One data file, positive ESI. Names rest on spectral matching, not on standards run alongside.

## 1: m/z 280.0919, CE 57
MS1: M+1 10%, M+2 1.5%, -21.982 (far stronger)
- 280.0918 (999) C8H20NNaO6P+ (precursor)
- 221.0184 (664) C5H11NaO6P+ (loss of C3H9N)
- 104.1069 (623) C5H14NO+ choline
- 86.0964 (176) C5H12N+
- 71.0730 (76)
- 60.0809 (53) C3H10N+ protonated trimethylamine
- 56.0497 (28)
Annotation: C8H20NO6P, seen as [M+Na]+. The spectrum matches Glycero-3-phosphocholine, C[N+](C)(C)CCOP(=O)([O-])OCC(O)CO (MSI level 2). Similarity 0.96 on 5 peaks. Observed at 515 s.

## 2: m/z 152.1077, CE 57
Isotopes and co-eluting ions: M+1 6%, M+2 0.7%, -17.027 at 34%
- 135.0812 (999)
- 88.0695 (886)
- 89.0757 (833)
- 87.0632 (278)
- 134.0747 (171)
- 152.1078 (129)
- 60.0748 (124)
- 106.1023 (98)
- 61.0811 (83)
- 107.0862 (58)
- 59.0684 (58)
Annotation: No confident match or formula. Observed at 516 s.

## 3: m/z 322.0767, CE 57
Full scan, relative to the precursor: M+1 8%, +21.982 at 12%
- 84.0444 (999) C4H6NO+
- 258.0608 (683) C10H12NO7+ (loss of CH2O2 + H2O)
- 194.0447 (552) C9H8NO4+
- 276.0711 (403) C10H14NO8+ (loss of CH2O2)
- 56.0497 (391) C3H6N+
- 212.0552 (361) C9H10NO5+
- 240.0499 (358) C10H10NO6+ (loss of CH6O4)
- 68.9972 (267) C3HO2+
- 130.0499 (252) C5H8NO3+
- 166.0499 (230) C8H8NO3+
- 286.0557 (192) C11H12NO8+ (loss of 2 H2O)
- 85.0284 (172) C4H5O2+
- 102.0550 (172) C4H8NO2+
- 176.0341 (162) C9H6NO3+
- 174.0397 (139) C6H8NO5+
- 304.0659 (106) C11H14NO9+ (loss of H2O)
- 222.0391 (103) C10H8NO5+
- 138.0185 (97) C6H4NO3+
- 129.0181 (90) C5H5O4+
- 152.0343 (86) C7H6NO3+
- 67.0180 (67) C4H3O+
- 184.0605 (65) C8H10NO4+
- 156.0289 (59) C6H6NO4+
- 120.0445 (53) C7H6NO+
- 82.0288 (52) C4H4NO+
- 105.0336 (43) C7H5O+
- 70.0652 (42) C4H8N+
- 180.0289 (38)
- 95.0493 (37)
- 322.0757 (34) C11H16NO10+ (precursor)
- 111.0078 (33)
- 150.0549 (30)
- 268.0456 (26)
- 87.0078 (23)
Annotation: Ion formula C11H16NO10+; adduct and structure open. Observed at 517 s.

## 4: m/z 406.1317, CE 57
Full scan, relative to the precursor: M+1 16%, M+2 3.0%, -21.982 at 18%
- 406.1316 (999) C14H25NNaO11+ (precursor)
- 305.0836 (20) C10H18NaO9+
- 244.0792 (19) C8H15NNaO6+
- 226.0688 (16) C8H13NNaO5+
- 388.1189 (15)
- 203.0524 (12) C6H12NaO6+
Annotation: Gal.beta.1-4GlcNAc, C14H25NO11, [M+Na]+, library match (level 2). SMILES CC(=O)NC1C(O)OC(CO)C(OC2OC(CO)C(O)C(O)C2O)C1O The isomer Glycan Lacto-N-biose (CC(=O)NC1C(O)OC(CO)C(O)C1OC1OC(CO)C(O)C(O)C1O) fits about as well. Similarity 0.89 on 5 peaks. Observed at 507 s.

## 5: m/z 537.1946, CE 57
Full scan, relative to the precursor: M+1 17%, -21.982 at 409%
- 280.0918 (999) C8H20NNaO6P+
- 104.1070 (436) C5H14NO+
- 221.0185 (296)
- 86.0964 (131) C5H12N+
- 537.1947 (93) C16H40N2NaO12P2+ (precursor)
- 71.0731 (47)
- 60.0810 (42) C3H10N+
Annotation: Ion formula C16H40N2NaO12P2+; adduct and structure open. Observed at 516 s.

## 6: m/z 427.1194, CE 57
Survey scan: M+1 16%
- 84.0445 (999) C4H6NO+
- 60.0446 (978) C2H6NO+
- 304.0657 (944) C11H14NO9+
- 286.0551 (756) C11H12NO8+
- 194.0448 (749) C9H8NO4+
- 276.0713 (749) C10H14NO8+
- 322.0763 (649) C11H16NO10+
- 212.0558 (619) C9H10NO5+
- 258.0610 (611) C10H12NO7+
- 56.0496 (486) C3H6N+
- 106.0495 (426) C3H8NO3+
- 68.9970 (314) C3HO2+
- 130.0500 (298) C5H8NO3+
- 240.0498 (253)
- 85.0280 (214) C4H5O2+
- 102.0549 (207) C4H8NO2+
- 152.0341 (185) C7H6NO3+
- 166.0502 (171) C8H8NO3+
- 67.0177 (162) C4H3O+
- 88.0390 (134) C3H6NO2+
- 138.0186 (134) C6H4NO3+
- 199.1416 (124)
- 65.0756 (103)
Annotation: Formula C14H22N2O13 ([M+H]+), rings plus double bonds: 5. No structure assigned. Observed at 519 s.

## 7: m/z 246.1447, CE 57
- 70.0652 (999) C4H8N+
- 71.0685 (588)
- 147.0764 (215) C5H11N2O3+ (loss of C5H9NO)
- 72.0808 (175) C4H10N+
- 130.0500 (116) C5H8NO3+
- 84.0445 (112) C4H6NO+
- 246.1460 (103) C10H20N3O4+ (precursor)
- 55.0545 (40) C4H7+
- 229.1189 (22)
Annotation: Likely formula C10H19N3O4 ([M+H]+, ion C10H20N3O4+). Observed at 509 s.
Structure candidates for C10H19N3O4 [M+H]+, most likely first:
H-Val-Gln-OH, CC(C)C(N)C(=O)NC(CCC(N)=O)C(=O)O 46%
something else 54%

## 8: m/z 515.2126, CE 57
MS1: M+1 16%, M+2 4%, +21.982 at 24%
- 258.1100 (999) C8H21NO6P+
- 104.1070 (829) C5H14NO+
- 86.0964 (240) C5H12N+
- 124.9998 (218) C2H6O4P+
- 98.9842 (189) H4O4P+
- 60.0810 (140) C3H10N+
- 71.0730 (114)
- 184.0732 (106) C5H15NO4P+
- 515.2125 (87) C16H41N2O12P2+ (precursor)
- 58.0654 (23)
- 56.0497 (21)
Annotation: Ion formula C16H41N2O12P2+; adduct and structure open. Observed at 516 s.

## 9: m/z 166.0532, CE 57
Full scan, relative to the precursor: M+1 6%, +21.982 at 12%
- 74.0237 (999) C2H4NO2+ (loss of C3H8OS)
- 56.0497 (407) C3H6N+
- 75.0264 (209)
- 102.0550 (181) C4H8NO2+ (loss of CH4OS)
- 166.0531 (138) C5H12NO3S+ (precursor)
- 149.0267 (125) C5H9O3S+ (loss of NH3)
- 120.0806 (71)
- 74.0600 (27) C3H8NO+ (loss of C2H4O2S)
- 75.0310 (26)
- 84.0448 (21) C4H6NO+ (loss of CH6O2S)
Annotation: Methionine sulfoxide, C5H11NO3S, [M+H]+, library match (level 2). SMILES CS(=O)CCC(N)C(=O)O Stereochemistry is not determined. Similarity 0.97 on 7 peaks. Observed at 514 s.

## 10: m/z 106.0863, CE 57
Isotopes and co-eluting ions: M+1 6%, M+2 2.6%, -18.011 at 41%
- 70.0652 (999) C4H8N+ (loss of 2 H2O)
- 88.0757 (919) C4H10NO+ (loss of H2O)
- 106.0863 (913) C4H12NO2+ (precursor)
- 60.0747 (86)
Annotation: Ion formula C4H12NO2+; adduct and structure open. Observed at 510 s.
Structure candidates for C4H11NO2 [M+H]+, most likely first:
Diethanolamine, OCCNCCO 14%
1-[hydroxy(methyl)amino]propan-2-ol, CC(O)CN(C)O 5%
4-aminobutane-2,2-diol, CC(O)(O)CCN 4%
1-aminobutane-1,3-diol, CC(O)CC(N)O 4%
1-(methylamino)propane-2,2-diol, CNCC(C)(O)O 4%
something else 69%

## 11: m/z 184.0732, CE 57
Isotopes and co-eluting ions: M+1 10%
- 184.0732 (999) C5H15NO4P+ (precursor)
- 86.0964 (567) C5H12N+ (loss of H3PO4)
- 124.9998 (430) C2H6O4P+ (loss of C3H9N)
- 98.9842 (294) H4O4P+ (loss of C5H11N)
- 71.0730 (146)
- 60.0809 (116) C3H10N+
- 56.0497 (36) C3H6N+
- 104.1068 (32) C5H14NO+ (loss of HPO3)
- 58.0653 (29) C3H8N+
Annotation: Ion formula C5H15NO4P+; adduct and structure open. Observed at 516 s.

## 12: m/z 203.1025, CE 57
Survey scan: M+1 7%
- 70.0652 (999) C4H8N+
- 203.1026 (185) C8H15N2O4+ (precursor)
- 116.0706 (128) C5H10NO2+ (loss of C3H5NO2)
- 60.0446 (74) C2H6NO+
Annotation: Likely formula C8H14N2O4 ([M+H]+, ion C8H15N2O4+). Observed at 518 s.

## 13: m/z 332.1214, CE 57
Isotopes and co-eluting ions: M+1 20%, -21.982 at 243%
- 332.1210 (999) C14H19N3NaO5+ (precursor)
- 169.0578 (97) C5H10N2NaO3+
- 98.9838 (82)
- 151.0477 (50) C5H8N2NaO2+
- 130.8494 (43)
Annotation: Likely formula C14H19N3O5 ([M+Na]+, ion C14H19N3NaO5+). Observed at 509 s.
Structure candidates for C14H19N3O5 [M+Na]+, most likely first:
tyrosylglutamine, NC(=O)CCC(NC(=O)C(N)Cc1ccc(O)cc1)C(=O)O 7%
Gln-Tyr, NC(=O)CCC(N)C(=O)NC(Cc1ccc(O)cc1)C(=O)O 5%
something else 88%

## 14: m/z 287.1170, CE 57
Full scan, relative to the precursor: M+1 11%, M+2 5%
- 110.0713 (999) C5H8N3+
- 287.1172 (355) C11H19N4O3S+ (precursor)
- 83.0604 (248) C4H7N2+
- 93.0448 (150) C5H5N2+
- 100.0759 (142) C5H10NO+
- 269.1071 (87) C11H17N4O2S+ (loss of H2O)
- 56.0497 (80) C3H6N+
- 171.1493 (70) C9H19N2O+
- 156.0768 (51) C6H10N3O2+
- 138.0661 (45) C6H8N3O+
- 193.1082 (39)
- 81.0449 (35)
Annotation: Likely formula C11H18N4O3S ([M+H]+, ion C11H19N4O3S+). Class: Carboxylic acids and derivatives. Observed at 511 s.
Structure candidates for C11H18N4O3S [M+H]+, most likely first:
Histidylmethionine, CSCCC(NC(=O)C(N)Cc1c[nH]cn1)C(=O)O 30%
methionylhistidine, CSCCC(N)C(=O)NC(Cc1cnc[nH]1)C(=O)O 5%
something else 65%

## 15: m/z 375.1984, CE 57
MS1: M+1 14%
- 375.1980 (999) C14H27N6O6+ (precursor)
- 70.0652 (397) C4H8N+
- 60.0444 (122) C2H6NO+
- 74.0602 (102) C3H8NO+
- 116.0704 (95) C5H10NO2+
- 158.0922 (92) C6H12N3O2+
- 159.0917 (84) C10H11N2+
- 175.1188 (82) C6H15N4O2+
- 84.0807 (69) C5H10N+
- 112.0870 (60) C5H10N3+
- 86.0602 (46) C4H8NO+
- 56.0497 (44) C3H6N+
- 115.0867 (43) C5H11N2O+
- 132.0806 (38) C9H10N+
- 130.0640 (37)
- 86.0963 (30) C5H12N+
- 72.0806 (26) C4H10N+
- 144.0791 (24)
- 141.0669 (24)
- 130.0976 (23) C5H12N3O+
- 61.9293 (22)
- 60.0558 (21)
- 78.1001 (20)
- 64.8983 (19)
Annotation: Likely formula C14H26N6O6 ([M+H]+, ion C14H27N6O6+). Observed at 509 s.

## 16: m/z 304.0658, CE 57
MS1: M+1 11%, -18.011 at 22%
- 84.0444 (999) C4H6NO+
- 212.0553 (638) C9H10NO5+ (loss of C2H4O4)
- 56.0497 (592) C3H6N+
- 194.0449 (582) C9H8NO4+
- 240.0501 (501) C10H10NO6+ (loss of CH2O2 + H2O)
- 258.0608 (408) C10H12NO7+ (loss of CH2O2)
- 68.9972 (355) C3HO2+
- 166.0498 (295) C8H8NO3+
- 85.0285 (218) C4H5O2+
- 176.0343 (200) C9H6NO3+
- 174.0397 (176) C6H8NO5+
- 102.0550 (176) C4H8NO2+
- 222.0397 (159) C10H8NO5+ (loss of CH6O4)
- 138.0185 (139) C6H4NO3+
- 276.0709 (115) C10H14NO8+ (loss of CO)
- 129.0182 (110) C5H5O4+
- 67.0179 (106) C4H3O+
- 130.0500 (90) C5H8NO3+
- 152.0342 (87) C7H6NO3+
- 120.0444 (73) C7H6NO+
- 156.0292 (69) C6H6NO4+
- 82.0289 (61) C4H4NO+
- 184.0602 (56) C8H10NO4+
- 105.0337 (56) C7H5O+
- 150.0548 (48) C8H8NO2+
- 111.0076 (48) C5H3O3+
- 230.0655 (36)
- 286.0542 (35)
- 95.0489 (34)
- 57.0337 (30)
- 53.0387 (29)
- 54.0340 (25)
- 180.0285 (25)
- 226.0344 (24)
- 128.0341 (23)
- 94.0648 (22)
Annotation: Ion formula C11H14NO9+; adduct and structure open. Observed at 518 s.

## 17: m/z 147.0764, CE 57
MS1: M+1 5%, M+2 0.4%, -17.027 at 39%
- 84.0444 (999) C4H6NO+ (loss of CH5NO2)
- 130.0499 (390) C5H8NO3+ (loss of NH3)
- 56.0497 (94) C3H6N+ (loss of C2H5NO3)
- 147.0769 (36) C5H11N2O3+ (precursor)
- 102.0550 (26) C4H8NO2+ (loss of CH3NO)
Annotation: C5H10N2O3, seen as [M+H]+. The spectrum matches Glutamine, N=C(O)CCC(N)C(=O)O (MSI level 2). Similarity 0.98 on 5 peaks. Observed at 516 s.

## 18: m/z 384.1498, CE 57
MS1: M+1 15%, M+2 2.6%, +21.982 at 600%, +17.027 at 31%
- 138.0549 (999) C7H8NO2+
- 204.0867 (872) C8H14NO5+
- 96.0444 (426) C5H6NO+
- 126.0550 (291) C6H8NO2+
- 168.0654 (274) C8H10NO3+
- 186.0762 (235) C8H12NO4+
- 144.0656 (207) C6H10NO3+
- 84.0443 (195) C4H6NO+
- 222.0968 (181) C8H16NO6+
- 69.0336 (90) C4H5O+
- 85.0285 (73) C4H5O2+
- 98.0602 (72) C5H8NO+
- 366.1396 (69) C14H24NO10+ (loss of H2O)
- 97.0285 (62) C5H5O2+
- 81.0335 (60) C5H5O+
- 109.0285 (37) C6H5O2+
- 60.0447 (32) C2H6NO+
- 55.0182 (29) C3H3O+
- 53.0390 (29) C4H5+
- 61.0285 (28) C2H5O2+
- 56.0497 (26) C3H6N+
- 127.0393 (25) C6H7O3+
- 68.0497 (23) C4H6N+
- 97.0217 (20)
Annotation: C14H25NO11, seen as [M+H]+. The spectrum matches Gal.beta.1-4GlcNAc, CC(=O)NC1C(O)OC(CO)C(OC2OC(CO)C(O)C(O)C2O)C1O (MSI level 2). A positional isomer or stereoisomer could give the same spectrum. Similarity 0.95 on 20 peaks. Observed at 508 s.

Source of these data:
Sample origin: Homo sapiens; Rickettsia parkeri
Instrument: Thermo Q Exactive HF hybrid Orbitrap
Strain: A549
Treatment: Rickettsia parkeri infection
Time: 4 days
Material: A549 cells
This injection: genotype: Rickettsia parkeri & human
Study: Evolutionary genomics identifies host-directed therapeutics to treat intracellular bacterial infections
